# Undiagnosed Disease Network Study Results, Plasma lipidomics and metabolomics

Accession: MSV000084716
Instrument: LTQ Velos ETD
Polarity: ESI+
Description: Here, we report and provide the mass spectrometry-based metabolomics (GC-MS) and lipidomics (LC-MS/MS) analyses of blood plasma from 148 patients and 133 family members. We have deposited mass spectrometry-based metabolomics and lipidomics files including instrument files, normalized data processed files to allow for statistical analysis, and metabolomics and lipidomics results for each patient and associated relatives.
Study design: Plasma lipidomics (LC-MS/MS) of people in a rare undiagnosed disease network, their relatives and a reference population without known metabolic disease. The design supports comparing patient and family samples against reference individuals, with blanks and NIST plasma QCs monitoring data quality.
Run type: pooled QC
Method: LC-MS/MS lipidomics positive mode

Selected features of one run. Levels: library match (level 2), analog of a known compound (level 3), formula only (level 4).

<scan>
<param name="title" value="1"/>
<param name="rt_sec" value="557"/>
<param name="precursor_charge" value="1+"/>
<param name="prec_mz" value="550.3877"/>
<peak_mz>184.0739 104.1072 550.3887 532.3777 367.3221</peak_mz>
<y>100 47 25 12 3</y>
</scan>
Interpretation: LPC 20:1, C28H56NO7P, [M+H]+; lysophosphatidylcholine by its class-specific fragments.
Fragment ions: 104.1072 C5H14NO+; 184.0739 C5H15NO4P+; 532.3777 C28H55NO6P+ loss of H2O; 550.3887 C28H57NO7P+ precursor

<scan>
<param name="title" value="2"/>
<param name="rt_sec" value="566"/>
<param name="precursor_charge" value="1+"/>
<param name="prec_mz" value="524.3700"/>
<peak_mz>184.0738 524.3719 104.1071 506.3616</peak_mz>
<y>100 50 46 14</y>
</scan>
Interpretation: lysophosphatidylcholine; LPC 18:0; C26H54NO7P; [M+H]+.
Fragment ions: 104.1071 C5H14NO+; 184.0738 C5H15NO4P+; 506.3616 C26H53NO6P+ loss of H2O; 524.3719 C26H55NO7P+ precursor

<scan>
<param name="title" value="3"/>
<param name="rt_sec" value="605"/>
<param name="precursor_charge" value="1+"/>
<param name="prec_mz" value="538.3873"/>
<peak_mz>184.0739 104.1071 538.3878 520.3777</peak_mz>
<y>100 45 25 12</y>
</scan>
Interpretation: LPC 19:0, C27H56NO7P, [M+H]+; lysophosphatidylcholine by its class-specific fragments.
Fragment ions: 104.1071 C5H14NO+; 184.0739 C5H15NO4P+; 520.3777 C27H55NO6P+ loss of H2O; 538.3878 C27H57NO7P+ precursor

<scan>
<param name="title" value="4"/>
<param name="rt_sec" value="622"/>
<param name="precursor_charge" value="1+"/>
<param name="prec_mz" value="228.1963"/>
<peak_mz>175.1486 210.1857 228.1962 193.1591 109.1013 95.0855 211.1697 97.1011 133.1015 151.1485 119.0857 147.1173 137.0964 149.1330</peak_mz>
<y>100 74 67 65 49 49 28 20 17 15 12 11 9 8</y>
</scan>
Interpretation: Composition C13H26NO2+; not identified further. Likely class: Fatty Acyls.
Fragment ions: 95.0855 C7H11+; 97.1011 C7H13+; 109.1013 C8H13+; 119.0857 C9H11+; 133.1015 C10H13+ loss of C3H13NO2; 147.1173 C11H15+ loss of C2H11NO2; 149.1330 C11H17+ loss of C2H9NO2; 151.1485 C11H19+ loss of C2H7NO2; 175.1486 C13H19+ loss of 2 H2O + NH3; 193.1591 C13H21O+ loss of H2O + NH3; 210.1857 C13H24NO+ loss of H2O; 211.1697 C13H23O2+ loss of NH3; 228.1962 C13H26NO2+ precursor

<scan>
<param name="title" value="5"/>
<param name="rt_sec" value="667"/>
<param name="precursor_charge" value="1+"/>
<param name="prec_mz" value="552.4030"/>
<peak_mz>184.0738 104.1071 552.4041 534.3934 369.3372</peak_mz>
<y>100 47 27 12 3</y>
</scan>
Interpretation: lysophosphatidylcholine; LPC 20:0; C28H58NO7P; [M+H]+. The spectrum gives chain length, not branching or attachment site.
Fragment ions: 104.1071 C5H14NO+; 184.0738 C5H15NO4P+; 534.3934 C28H57NO6P+ loss of H2O; 552.4041 C28H59NO7P+ precursor

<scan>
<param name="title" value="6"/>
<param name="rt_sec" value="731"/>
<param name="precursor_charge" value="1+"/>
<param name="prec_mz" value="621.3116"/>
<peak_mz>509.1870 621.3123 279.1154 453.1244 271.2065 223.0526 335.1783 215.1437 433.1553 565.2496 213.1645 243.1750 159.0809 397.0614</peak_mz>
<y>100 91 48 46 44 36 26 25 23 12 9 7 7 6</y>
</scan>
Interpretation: Likely formula C33H50O7P2 ([M+H]+, ion C33H51O7P2+). Likely class: Benzene and substituted derivatives.
Fragment ions: 159.0809 C11H11O+; 213.1645 C16H21+; 215.1437 C15H19O+; 223.0526 C11H12O3P+; 243.1750 C17H23O+; 271.2065 C19H27O+; 279.1154 C15H20O3P+; 335.1783 C19H28O3P+; 397.0614 C17H19O7P2+; 433.1553 C19H31O7P2+; 453.1244 C21H27O7P2+; 509.1870 C25H35O7P2+; 565.2496 C29H43O7P2+ loss of C4H8; 621.3123 C33H51O7P2+ precursor
Possible structures for C33H50O7P2 [M+H]+ (probability): CC(C)(C)c1ccc(OP2OCC3(CO2)COP(=O)(Oc2ccc(C(C)(C)C)cc2C(C)(C)C)OC3)c(C(C)(C)C)c1 (0.30); CC(C)(C)c1ccc(OP2(=O)OCC3(CO2)COP(=O)(c2ccc(C(C)(C)C)cc2C(C)(C)C)OC3)c(C(C)(C)C)c1 (in silico) (0.04); none of these (0.66)

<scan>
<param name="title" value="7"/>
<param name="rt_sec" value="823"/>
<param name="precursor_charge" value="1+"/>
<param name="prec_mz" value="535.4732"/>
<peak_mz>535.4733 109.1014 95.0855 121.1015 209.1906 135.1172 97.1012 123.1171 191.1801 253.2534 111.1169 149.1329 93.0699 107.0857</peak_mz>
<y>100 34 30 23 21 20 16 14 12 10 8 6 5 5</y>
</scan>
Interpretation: Composition C34H63O4+; not identified further. Likely class: Glycerolipids.
Fragment ions: 93.0699 C7H9+; 95.0855 C7H11+; 97.1012 C7H13+; 107.0857 C8H11+; 109.1014 C8H13+; 111.1169 C8H15+; 121.1015 C9H13+; 123.1171 C9H15+; 135.1172 C10H15+; 149.1329 C11H17+; 191.1801 C14H23+; 209.1906 C14H25O+; 253.2534 C17H33O+; 535.4733 C34H63O4+ precursor

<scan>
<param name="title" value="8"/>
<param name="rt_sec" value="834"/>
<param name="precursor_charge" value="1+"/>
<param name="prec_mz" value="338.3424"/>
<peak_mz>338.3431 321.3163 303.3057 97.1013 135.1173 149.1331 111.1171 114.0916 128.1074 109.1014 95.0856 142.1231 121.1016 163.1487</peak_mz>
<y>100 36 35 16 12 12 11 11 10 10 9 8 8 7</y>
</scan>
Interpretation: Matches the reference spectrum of FA 22:1 amide: C22H43NO, ion [M+H]+. Compound class: fatty acid amide.
Fragment ions: 97.1013 C7H13+; 109.1014 C8H13+; 111.1171 C8H15+; 114.0916 C6H12NO+; 121.1016 C9H13+; 128.1074 C7H14NO+; 135.1173 C10H15+; 142.1231 C8H16NO+; 149.1331 C11H17+; 163.1487 C12H19+; 303.3057 C22H39+ loss of H2O + NH3; 321.3163 C22H41O+ loss of NH3; 338.3431 C22H44NO+ precursor

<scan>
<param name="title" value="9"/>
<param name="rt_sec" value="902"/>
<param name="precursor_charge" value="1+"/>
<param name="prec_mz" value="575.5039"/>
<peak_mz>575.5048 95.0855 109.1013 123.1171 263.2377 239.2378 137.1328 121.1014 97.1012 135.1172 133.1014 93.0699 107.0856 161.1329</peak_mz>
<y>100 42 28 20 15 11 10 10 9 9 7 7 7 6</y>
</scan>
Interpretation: Composition C37H67O4+; not identified further.
Fragment ions: 93.0699 C7H9+; 95.0855 C7H11+; 97.1012 C7H13+; 107.0856 C8H11+; 109.1013 C8H13+; 121.1014 C9H13+; 123.1171 C9H15+; 133.1014 C10H13+; 135.1172 C10H15+; 137.1328 C10H17+; 161.1329 C12H17+; 239.2378 C16H31O+; 263.2377 C18H31O+; 575.5048 C37H67O4+ precursor

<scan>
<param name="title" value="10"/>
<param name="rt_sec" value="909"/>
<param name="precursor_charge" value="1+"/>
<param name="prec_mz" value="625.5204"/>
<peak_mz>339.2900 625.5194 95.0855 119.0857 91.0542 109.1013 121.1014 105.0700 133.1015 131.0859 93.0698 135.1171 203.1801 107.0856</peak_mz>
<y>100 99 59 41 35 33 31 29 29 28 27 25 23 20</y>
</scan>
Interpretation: Likely formula C41H70O5 ([M+H-H2O]+, ion C41H69O4+). Likely class: Glycerolipids.
Fragment ions: 91.0542 C7H7+; 93.0698 C7H9+; 95.0855 C7H11+; 105.0700 C8H9+; 107.0856 C8H11+; 109.1013 C8H13+; 119.0857 C9H11+; 121.1014 C9H13+; 131.0859 C10H11+; 133.1015 C10H13+; 135.1171 C10H15+; 203.1801 C15H23+; 339.2900 C21H39O3+; 625.5194 C41H69O4+ precursor

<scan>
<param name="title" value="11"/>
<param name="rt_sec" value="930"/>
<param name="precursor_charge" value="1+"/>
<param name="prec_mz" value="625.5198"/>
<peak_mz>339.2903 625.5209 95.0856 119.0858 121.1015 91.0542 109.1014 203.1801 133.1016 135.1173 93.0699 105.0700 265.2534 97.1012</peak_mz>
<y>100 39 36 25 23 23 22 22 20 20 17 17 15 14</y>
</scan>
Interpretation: Likely formula C41H70O5 ([M+H-H2O]+, ion C41H69O4+). Likely class: Glycerolipids.
Fragment ions: 91.0542 C7H7+; 93.0699 C7H9+; 95.0856 C7H11+; 97.1012 C7H13+; 105.0700 C8H9+; 109.1014 C8H13+; 119.0858 C9H11+; 121.1015 C9H13+; 133.1016 C10H13+; 135.1173 C10H15+; 203.1801 C15H23+; 265.2534 C18H33O+; 339.2903 C21H39O3+; 625.5209 C41H69O4+ precursor

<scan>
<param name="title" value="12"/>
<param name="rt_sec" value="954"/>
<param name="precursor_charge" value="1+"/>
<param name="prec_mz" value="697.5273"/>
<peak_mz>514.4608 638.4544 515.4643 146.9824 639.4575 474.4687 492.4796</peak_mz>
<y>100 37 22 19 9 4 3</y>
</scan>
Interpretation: Lipid SM 32:1;O2 (C37H75N2O6P, [M+Na]+); chains and positions are not fixed.
Fragment ions: 146.9824 C2H5NaO4P+; 638.4544 C34H66NNaO6P+ loss of C3H9N

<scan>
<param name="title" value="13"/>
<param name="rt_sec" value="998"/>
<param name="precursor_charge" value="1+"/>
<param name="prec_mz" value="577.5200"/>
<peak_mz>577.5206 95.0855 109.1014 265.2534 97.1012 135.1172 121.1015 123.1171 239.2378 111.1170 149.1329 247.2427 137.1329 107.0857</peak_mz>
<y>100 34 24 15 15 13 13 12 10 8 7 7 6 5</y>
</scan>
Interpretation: Composition C37H69O4+; not identified further. Likely class: Glycerolipids.
Fragment ions: 95.0855 C7H11+; 97.1012 C7H13+; 107.0857 C8H11+; 109.1014 C8H13+; 111.1170 C8H15+; 121.1015 C9H13+; 123.1171 C9H15+; 135.1172 C10H15+; 137.1329 C10H17+; 149.1329 C11H17+; 239.2378 C16H31O+; 247.2427 C18H31+; 265.2534 C18H33O+; 577.5206 C37H69O4+ precursor

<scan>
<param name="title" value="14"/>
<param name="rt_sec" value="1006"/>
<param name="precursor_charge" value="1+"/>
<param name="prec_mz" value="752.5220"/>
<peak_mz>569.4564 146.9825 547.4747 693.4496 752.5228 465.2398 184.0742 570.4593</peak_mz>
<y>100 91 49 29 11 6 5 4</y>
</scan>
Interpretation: Likely formula C40H76NO8P ([M+Na]+, ion C40H76NNaO8P+).
Fragment ions: 146.9825 C2H5NaO4P+; 465.2398 C23H39NaO6P+; 547.4747 C35H63O4+; 693.4496 C37H67NaO8P+ loss of C3H9N; 752.5228 C40H76NNaO8P+ precursor

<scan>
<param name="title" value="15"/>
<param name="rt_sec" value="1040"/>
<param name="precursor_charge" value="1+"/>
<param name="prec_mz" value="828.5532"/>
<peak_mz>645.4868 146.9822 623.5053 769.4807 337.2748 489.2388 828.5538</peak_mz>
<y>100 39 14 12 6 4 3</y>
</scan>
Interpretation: Likely formula C46H80NO8P ([M+Na]+, ion C46H80NNaO8P+).
Fragment ions: 146.9822 C2H5NaO4P+; 337.2748 C21H37O3+; 489.2388 C25H39NaO6P+; 623.5053 C41H67O4+; 769.4807 C43H71NaO8P+ loss of C3H9N; 828.5538 C46H80NNaO8P+ precursor

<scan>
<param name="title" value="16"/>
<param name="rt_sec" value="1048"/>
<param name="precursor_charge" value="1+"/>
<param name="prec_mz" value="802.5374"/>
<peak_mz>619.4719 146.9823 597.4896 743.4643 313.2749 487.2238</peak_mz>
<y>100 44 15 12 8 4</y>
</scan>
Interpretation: Likely formula C44H78NO8P ([M+Na]+, ion C44H78NNaO8P+).
Fragment ions: 146.9823 C2H5NaO4P+; 313.2749 C19H37O3+; 487.2238 C25H37NaO6P+; 597.4896 C39H65O4+; 743.4643 C41H69NaO8P+ loss of C3H9N

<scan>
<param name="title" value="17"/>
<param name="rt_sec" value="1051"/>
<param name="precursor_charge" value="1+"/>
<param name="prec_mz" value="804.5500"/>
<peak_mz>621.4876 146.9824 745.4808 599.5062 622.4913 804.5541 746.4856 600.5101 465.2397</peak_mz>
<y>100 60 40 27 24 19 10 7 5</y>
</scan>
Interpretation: Likely formula C44H80NO8P ([M+Na]+, ion C44H80NNaO8P+). Likely class: Glycerophospholipids.
Fragment ions: 146.9824 C2H5NaO4P+; 599.5062 C39H67O4+; 745.4808 C41H71NaO8P+ loss of C3H9N; 804.5541 C44H80NNaO8P+ precursor

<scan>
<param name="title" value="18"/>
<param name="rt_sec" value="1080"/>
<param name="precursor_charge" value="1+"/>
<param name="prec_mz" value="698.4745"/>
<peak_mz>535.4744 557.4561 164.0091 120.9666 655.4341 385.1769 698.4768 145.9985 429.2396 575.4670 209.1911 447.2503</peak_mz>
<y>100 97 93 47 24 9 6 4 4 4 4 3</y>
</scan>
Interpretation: Likely formula C36H70NO8P ([M+Na]+, ion C36H70NNaO8P+). Likely class: Glycerophospholipids.
Fragment ions: 145.9985 C2H6NNaO3P+; 164.0091 C2H8NNaO4P+; 385.1769 C17H31NaO6P+; 535.4744 C34H63O4+; 557.4561 C34H62NaO4+; 655.4341 C34H65NaO8P+ loss of C2H5N; 698.4768 C36H70NNaO8P+ precursor

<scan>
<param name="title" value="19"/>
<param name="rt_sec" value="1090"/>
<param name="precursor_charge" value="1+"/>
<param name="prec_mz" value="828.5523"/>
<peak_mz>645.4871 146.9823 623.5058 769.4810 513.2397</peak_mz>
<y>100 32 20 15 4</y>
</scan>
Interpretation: Likely formula C46H80NO8P ([M+Na]+, ion C46H80NNaO8P+). Likely class: Glycerophospholipids.
Fragment ions: 146.9823 C2H5NaO4P+; 623.5058 C41H67O4+; 769.4810 C43H71NaO8P+ loss of C3H9N

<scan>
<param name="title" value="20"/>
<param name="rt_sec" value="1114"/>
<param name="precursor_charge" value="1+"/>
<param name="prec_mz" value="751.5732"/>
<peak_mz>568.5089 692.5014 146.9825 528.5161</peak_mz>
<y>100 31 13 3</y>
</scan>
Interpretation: Lipid SM 36:2;O2 (C41H81N2O6P, [M+Na]+); chains and positions are not fixed.
Fragment ions: 146.9825 C2H5NaO4P+; 692.5014 C38H72NNaO6P+ loss of C3H9N

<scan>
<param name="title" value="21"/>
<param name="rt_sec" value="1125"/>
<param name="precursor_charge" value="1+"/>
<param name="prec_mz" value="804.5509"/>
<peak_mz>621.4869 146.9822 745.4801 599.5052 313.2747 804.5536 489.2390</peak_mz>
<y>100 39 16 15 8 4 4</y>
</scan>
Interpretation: Likely formula C44H80NO8P ([M+Na]+, ion C44H80NNaO8P+). Likely class: Glycerophospholipids.
Fragment ions: 146.9822 C2H5NaO4P+; 313.2747 C19H37O3+; 489.2390 C25H39NaO6P+; 599.5052 C39H67O4+; 745.4801 C41H71NaO8P+ loss of C3H9N; 804.5536 C44H80NNaO8P+ precursor

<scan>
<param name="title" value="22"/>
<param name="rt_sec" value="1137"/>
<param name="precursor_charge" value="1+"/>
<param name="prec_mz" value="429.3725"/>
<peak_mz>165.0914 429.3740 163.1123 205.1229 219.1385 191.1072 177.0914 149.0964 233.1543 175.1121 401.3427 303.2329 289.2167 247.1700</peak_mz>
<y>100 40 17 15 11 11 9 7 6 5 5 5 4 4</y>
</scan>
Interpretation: Composition C29H49O2+; not identified further. Likely class: Prenol lipids.
Fragment ions: 149.0964 C10H13O+; 163.1123 C11H15O+; 165.0914 C10H13O2+; 175.1121 C12H15O+; 177.0914 C11H13O2+; 191.1072 C12H15O2+; 205.1229 C13H17O2+; 219.1385 C14H19O2+; 233.1543 C15H21O2+; 247.1700 C16H23O2+; 289.2167 C19H29O2+; 303.2329 C20H31O2+; 401.3427 C27H45O2+ loss of C2H4; 429.3740 C29H49O2+ precursor

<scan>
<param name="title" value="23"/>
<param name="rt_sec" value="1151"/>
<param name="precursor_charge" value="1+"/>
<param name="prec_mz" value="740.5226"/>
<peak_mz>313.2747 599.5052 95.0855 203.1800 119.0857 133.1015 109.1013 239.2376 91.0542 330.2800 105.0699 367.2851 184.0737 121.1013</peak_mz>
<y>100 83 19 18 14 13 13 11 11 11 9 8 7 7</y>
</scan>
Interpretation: Composition C41H75NO8P+; not identified further. Likely class: Glycerophospholipids.
Fragment ions: 91.0542 C7H7+; 95.0855 C7H11+; 105.0699 C8H9+; 109.1013 C8H13+; 119.0857 C9H11+; 121.1013 C9H13+; 133.1015 C10H13+; 184.0737 C5H15NO4P+; 203.1800 C15H23+; 239.2376 C16H31O+; 313.2747 C19H37O3+; 330.2800 C22H36NO+; 367.2851 C22H39O4+; 599.5052 C39H67O4+

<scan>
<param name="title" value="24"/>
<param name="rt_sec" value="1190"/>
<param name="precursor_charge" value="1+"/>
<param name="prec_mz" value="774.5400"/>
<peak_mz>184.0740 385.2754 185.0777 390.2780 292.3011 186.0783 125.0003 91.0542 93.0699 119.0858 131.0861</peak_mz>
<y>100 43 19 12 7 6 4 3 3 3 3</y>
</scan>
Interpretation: Composition C45H77NO7P+; not identified further.
Fragment ions: 184.0740 C5H15NO4P+; 292.3011 C20H38N+; 385.2754 C25H37O3+; 390.2780 C20H41NO4P+

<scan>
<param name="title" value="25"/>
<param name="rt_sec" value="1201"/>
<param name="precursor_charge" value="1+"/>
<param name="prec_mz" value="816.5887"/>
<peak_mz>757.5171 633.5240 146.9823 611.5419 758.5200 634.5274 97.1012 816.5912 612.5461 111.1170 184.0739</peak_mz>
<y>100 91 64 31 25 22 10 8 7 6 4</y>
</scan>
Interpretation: Likely formula C46H84NO7P ([M+Na]+, ion C46H84NNaO7P+). Likely class: Glycerophospholipids.
Fragment ions: 97.1012 C7H13+; 111.1170 C8H15+; 146.9823 C2H5NaO4P+; 611.5419 C41H71O3+; 757.5171 C43H75NaO7P+ loss of C3H9N; 816.5912 C46H84NNaO7P+ precursor

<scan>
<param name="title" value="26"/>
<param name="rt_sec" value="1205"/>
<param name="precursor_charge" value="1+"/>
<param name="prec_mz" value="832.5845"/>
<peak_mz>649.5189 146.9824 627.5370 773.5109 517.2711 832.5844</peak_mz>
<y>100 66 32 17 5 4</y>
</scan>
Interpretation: Likely formula C46H84NO8P ([M+Na]+, ion C46H84NNaO8P+).
Fragment ions: 146.9824 C2H5NaO4P+; 517.2711 C27H43NaO6P+; 627.5370 C41H71O4+; 773.5109 C43H75NaO8P+ loss of C3H9N; 832.5844 C46H84NNaO8P+ precursor

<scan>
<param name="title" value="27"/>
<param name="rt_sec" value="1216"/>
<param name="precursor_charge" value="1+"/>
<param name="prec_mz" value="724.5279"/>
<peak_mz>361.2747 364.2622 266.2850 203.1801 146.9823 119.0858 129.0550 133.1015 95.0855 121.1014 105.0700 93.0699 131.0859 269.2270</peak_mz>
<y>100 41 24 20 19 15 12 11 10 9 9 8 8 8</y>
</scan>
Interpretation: Composition C41H75NO7P+; not identified further. Likely class: Glycerophospholipids.
Fragment ions: 93.0699 C7H9+; 95.0855 C7H11+; 105.0700 C8H9+; 119.0858 C9H11+; 121.1014 C9H13+; 129.0550 C6H9O3+; 131.0859 C10H11+; 133.1015 C10H13+; 203.1801 C15H23+; 266.2850 C18H36N+; 269.2270 C20H29+; 361.2747 C23H37O3+; 364.2622 C18H39NO4P+

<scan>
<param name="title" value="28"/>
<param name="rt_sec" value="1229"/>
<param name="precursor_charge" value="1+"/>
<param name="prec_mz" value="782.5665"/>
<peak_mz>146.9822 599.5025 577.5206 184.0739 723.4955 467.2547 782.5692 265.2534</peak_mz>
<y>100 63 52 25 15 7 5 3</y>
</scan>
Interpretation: Lipid PC 34:1 (C42H82NO8P, [M+Na]+); chains and positions are not fixed.
Fragment ions: 146.9822 C2H5NaO4P+; 467.2547 C23H41NaO6P+; 723.4955 C39H73NaO8P+ loss of C3H9N; 782.5692 C42H82NNaO8P+ precursor

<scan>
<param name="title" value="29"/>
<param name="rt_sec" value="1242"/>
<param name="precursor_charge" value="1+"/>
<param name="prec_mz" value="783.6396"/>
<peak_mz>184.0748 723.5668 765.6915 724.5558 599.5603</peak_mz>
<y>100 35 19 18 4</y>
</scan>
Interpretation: Fragments are those of a sphingomyelin. Mass fits SM 40:3;O2, C45H87N2O6P, as [M+H]+.

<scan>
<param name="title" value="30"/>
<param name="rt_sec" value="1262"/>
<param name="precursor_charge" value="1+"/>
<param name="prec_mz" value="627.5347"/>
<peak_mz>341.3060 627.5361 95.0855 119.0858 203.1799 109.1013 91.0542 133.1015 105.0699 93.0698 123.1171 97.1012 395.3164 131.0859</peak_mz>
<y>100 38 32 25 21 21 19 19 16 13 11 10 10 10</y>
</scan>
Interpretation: Likely formula C41H72O5 ([M+H-H2O]+, ion C41H71O4+).
Fragment ions: 91.0542 C7H7+; 93.0698 C7H9+; 95.0855 C7H11+; 97.1012 C7H13+; 105.0699 C8H9+; 109.1013 C8H13+; 119.0858 C9H11+; 123.1171 C9H15+; 131.0859 C10H11+; 133.1015 C10H13+; 203.1799 C15H23+; 341.3060 C21H41O3+; 395.3164 C24H43O4+; 627.5361 C41H71O4+ precursor
